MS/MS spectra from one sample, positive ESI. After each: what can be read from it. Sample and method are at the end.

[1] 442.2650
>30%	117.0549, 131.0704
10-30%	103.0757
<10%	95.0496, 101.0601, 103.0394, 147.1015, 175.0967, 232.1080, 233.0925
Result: Ion C19H40NO10+, likely [M+NH4]+ of C19H36O10; structure open. Class: Carboxylic acids and derivatives. Elutes at 6.2 min.

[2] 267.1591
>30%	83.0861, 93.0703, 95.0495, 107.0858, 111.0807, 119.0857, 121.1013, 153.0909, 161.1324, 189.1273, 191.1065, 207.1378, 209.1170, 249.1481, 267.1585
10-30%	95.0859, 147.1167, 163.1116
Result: Composition C15H23O4+; not identified further. Elutes at 6.0 min.
Ranked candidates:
16% Dihydroartemisinin, CC1CCC2C(C)C(O)OC3OC4(C)CCC1C32OO4 as [M+H-H2O]+
4% CC1=COC2OC3(C)CCC4C(C)CCC1C24OO3 as [M+H]+
80% something else

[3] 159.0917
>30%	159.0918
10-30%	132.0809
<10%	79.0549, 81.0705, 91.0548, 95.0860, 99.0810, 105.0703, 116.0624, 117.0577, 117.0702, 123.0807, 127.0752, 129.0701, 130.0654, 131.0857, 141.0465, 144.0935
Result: Composition C10H11N2+; not identified further. Elutes at 5.9 min.

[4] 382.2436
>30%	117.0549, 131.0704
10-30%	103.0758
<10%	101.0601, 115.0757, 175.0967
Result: Ion C17H36NO8+, likely [M+NH4]+ of C17H32O8; structure open. Elutes at 5.9 min.

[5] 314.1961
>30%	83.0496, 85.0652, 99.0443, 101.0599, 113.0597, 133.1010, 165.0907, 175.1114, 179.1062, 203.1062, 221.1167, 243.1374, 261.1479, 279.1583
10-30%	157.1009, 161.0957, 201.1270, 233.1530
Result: Ion C16H28NO5+, likely [M+NH4]+ of C16H24O5; structure open. Elutes at 6.1 min.

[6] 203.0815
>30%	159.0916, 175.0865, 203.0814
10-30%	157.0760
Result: Ion C11H11N2O2+, likely [M+H]+ of C11H10N2O2; structure open. Elutes at 5.9 min.
Ranked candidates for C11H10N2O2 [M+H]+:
29% 6,7-dimethylquinoxaline-2-carboxylic acid, Cc1cc2ncc(C(=O)O)nc2cc1C
71% something else

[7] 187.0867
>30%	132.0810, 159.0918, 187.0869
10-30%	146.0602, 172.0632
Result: Composition C11H11N2O+; not identified further. Elutes at 5.9 min.

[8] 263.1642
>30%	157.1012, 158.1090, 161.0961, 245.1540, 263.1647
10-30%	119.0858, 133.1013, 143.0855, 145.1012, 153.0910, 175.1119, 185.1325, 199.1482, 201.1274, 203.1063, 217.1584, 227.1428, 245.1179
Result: Composition C16H23O3+; not identified further. Elutes at 6.1 min.

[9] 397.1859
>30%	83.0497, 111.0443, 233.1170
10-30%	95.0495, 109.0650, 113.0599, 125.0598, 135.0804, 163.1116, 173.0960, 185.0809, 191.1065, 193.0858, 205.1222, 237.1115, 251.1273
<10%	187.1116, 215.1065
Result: Ion C20H29O8+, likely [M+H]+ of C20H28O8; structure open. Elutes at 6.0 min.

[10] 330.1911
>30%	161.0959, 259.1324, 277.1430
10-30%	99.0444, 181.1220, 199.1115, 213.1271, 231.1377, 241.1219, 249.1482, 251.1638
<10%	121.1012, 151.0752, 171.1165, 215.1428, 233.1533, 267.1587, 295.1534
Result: Ion C16H28NO6+, likely [M+NH4]+ of C16H24O6; structure open. Elutes at 6.1 min.

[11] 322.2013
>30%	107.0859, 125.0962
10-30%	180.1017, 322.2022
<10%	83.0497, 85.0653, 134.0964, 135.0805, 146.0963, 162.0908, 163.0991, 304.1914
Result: Composition C18H28NO4+; not identified further. Elutes at 6.0 min.

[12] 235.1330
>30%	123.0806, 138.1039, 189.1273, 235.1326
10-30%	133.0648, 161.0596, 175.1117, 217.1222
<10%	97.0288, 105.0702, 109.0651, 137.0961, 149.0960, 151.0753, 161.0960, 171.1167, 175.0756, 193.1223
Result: Composition C14H19O3+; not identified further. Elutes at 6.2 min.

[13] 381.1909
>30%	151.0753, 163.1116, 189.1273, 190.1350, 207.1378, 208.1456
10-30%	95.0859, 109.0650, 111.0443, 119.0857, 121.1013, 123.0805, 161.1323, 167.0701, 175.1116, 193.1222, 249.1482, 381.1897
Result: Ion C20H29O7+, likely [M+H]+ of C20H28O7; structure open. Elutes at 6.1 min.

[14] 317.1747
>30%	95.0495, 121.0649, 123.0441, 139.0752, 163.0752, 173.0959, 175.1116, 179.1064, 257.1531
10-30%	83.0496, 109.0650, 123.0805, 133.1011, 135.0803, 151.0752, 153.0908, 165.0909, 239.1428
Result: Ion C19H25O4+, likely [M+H]+ of C19H24O4; structure open. Elutes at 6.0 min.

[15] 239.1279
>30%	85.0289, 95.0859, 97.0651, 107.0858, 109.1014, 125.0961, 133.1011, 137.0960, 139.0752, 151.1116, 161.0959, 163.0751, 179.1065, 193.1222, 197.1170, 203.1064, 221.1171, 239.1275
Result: Ion C13H19O4+, likely [M+H]+ of C13H18O4; structure open. Elutes at 6.2 min.

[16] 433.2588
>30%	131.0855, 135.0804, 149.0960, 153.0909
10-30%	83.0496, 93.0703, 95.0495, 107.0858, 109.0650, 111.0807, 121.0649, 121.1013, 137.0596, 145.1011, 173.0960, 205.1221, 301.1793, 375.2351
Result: Composition C25H37O6+; not identified further. Elutes at 6.1 min.

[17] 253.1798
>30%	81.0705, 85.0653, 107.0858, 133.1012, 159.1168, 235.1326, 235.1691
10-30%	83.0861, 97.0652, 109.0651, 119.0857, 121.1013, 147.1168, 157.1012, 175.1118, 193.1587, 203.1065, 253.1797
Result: Composition C15H25O3+; not identified further. Elutes at 6.0 min.

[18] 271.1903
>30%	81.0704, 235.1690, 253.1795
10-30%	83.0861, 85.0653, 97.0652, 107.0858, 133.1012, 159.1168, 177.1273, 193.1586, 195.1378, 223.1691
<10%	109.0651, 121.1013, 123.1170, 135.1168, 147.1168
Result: Ion C15H27O4+, likely [M+H]+ of C15H26O4; structure open. Elutes at 6.0 min.

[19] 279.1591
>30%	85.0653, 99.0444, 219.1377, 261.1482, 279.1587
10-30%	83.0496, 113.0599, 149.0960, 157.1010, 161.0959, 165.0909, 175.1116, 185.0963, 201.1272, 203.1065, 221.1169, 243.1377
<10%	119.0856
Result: Composition C16H23O4+; not identified further. Elutes at 6.0 min.

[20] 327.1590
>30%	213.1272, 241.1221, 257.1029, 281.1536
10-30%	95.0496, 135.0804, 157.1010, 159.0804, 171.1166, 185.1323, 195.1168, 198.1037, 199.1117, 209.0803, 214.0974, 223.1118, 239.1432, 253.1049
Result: Composition C20H23O4+; not identified further. Elutes at 6.1 min.

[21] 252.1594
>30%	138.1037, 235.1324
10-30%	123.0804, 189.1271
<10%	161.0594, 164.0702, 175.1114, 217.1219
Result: Composition C14H22NO3+; not identified further. Elutes at 6.1 min.

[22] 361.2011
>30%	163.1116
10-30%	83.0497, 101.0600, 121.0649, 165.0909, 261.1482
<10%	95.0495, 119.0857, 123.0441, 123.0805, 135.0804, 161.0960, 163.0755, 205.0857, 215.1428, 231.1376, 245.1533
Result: Composition C21H29O5+; not identified further. Elutes at 6.0 min.

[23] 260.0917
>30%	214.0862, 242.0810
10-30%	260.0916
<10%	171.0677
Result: Ion C14H14NO4+, likely [M+H]+ of C14H13NO4; structure open. Elutes at 6.1 min.

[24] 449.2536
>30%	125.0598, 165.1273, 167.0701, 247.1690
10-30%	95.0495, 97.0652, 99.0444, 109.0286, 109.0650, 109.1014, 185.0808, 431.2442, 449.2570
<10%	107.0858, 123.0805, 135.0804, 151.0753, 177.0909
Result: Composition C25H37O7+; not identified further. Elutes at 6.2 min.

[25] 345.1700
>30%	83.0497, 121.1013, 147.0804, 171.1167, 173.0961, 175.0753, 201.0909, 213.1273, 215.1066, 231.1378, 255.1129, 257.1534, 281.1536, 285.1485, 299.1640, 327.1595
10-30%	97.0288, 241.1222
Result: Composition C20H25O5+; not identified further. Elutes at 6.1 min.

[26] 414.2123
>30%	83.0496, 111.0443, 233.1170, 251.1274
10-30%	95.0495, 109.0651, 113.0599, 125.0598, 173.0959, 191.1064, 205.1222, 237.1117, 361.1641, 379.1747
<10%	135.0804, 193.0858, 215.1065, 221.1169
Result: Ion C20H32NO8+, likely [M+NH4]+ of C20H28O8; structure open. Elutes at 6.0 min.

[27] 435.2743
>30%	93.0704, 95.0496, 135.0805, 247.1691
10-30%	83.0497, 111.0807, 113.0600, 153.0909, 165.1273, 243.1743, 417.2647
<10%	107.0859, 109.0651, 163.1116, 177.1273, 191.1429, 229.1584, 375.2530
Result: Composition C25H39O6+; not identified further. Elutes at 6.2 min.

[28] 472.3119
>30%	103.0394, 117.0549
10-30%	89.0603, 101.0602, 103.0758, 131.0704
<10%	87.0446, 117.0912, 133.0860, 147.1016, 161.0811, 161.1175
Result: Ion C21H46NO10+, likely [M+NH4]+ of C21H42O10; structure open. Class: Carboxylic acids and derivatives. Elutes at 6.1 min.
Ranked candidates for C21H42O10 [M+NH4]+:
35% CCCCOCCOCCOCCOCCOCCOCCOCCOCC(=O)OC
3% CCCCOCCOCCOCCOCCOCCOCCOCCOCCC(=O)O
62% something else

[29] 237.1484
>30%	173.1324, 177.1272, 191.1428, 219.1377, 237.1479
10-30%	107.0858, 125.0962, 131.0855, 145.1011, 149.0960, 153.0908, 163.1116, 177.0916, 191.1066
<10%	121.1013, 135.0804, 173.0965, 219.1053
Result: Composition C14H21O3+; not identified further. Elutes at 5.9 min.

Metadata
Source given for the study: Bacillariophyta
Instrument: Q Exactive
Preparation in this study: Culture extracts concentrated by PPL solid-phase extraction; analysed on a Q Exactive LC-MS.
Sample: extract: PPL solid-phase extraction
Title: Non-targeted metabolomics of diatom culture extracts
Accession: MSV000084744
